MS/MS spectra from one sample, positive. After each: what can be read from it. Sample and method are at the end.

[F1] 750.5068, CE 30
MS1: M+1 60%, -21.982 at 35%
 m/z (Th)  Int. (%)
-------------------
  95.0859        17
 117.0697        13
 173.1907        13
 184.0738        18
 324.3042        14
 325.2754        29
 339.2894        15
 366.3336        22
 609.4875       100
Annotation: Composition C42H73NO8P+; not identified further. Class: Glycerophospholipids. Confidence 1.00. Observed at 9.3 min.

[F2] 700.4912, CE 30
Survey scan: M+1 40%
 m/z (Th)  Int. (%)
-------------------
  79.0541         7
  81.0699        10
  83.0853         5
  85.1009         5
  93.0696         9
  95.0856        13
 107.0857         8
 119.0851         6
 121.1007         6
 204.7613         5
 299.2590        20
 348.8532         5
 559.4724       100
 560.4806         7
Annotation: Lipid: PE 33:3 (C38H70NO8P, [M+H]+). Only the total of carbons and double bonds is known. Observed at 9.2 min.

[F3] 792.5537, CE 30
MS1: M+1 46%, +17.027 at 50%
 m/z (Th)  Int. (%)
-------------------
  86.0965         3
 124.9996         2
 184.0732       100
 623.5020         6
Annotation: Composition C45H79NO8P+; not identified further. Class: Glycerophospholipids. Confidence 0.99. Observed at 9.2 min.

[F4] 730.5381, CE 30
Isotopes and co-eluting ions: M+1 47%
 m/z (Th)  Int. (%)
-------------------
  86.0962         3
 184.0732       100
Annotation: Composition C40H77NO8P+; not identified further. Class: Glycerophospholipids. Confidence 0.99. Observed at 9.2 min.

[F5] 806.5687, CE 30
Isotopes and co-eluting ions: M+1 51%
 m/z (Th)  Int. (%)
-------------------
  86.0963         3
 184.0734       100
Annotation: Lipid PC 38:6 (C46H80NO8P, [M+H]+); chains and positions are not fixed. Confidence 0.96. Observed at 9.2 min.

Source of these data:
Sample origin: Caenorhabditis elegans
Mass spectrometer: Thermo Orbitrap ID-X Tribrid
Sample: genotype: osm-8(dr170) ptr-23(dr180) double mutant; time: day 1 adult; method: positive mode lipidomics, C18; material: whole worms (day 1 adults); medium: NGM plates with OP50, 51 mM NaCl; chromatography: Reversed phase; Thermo Accucore Vanquish C18+ UHPLC (100 x 2.1mm, 1.5um)
Study: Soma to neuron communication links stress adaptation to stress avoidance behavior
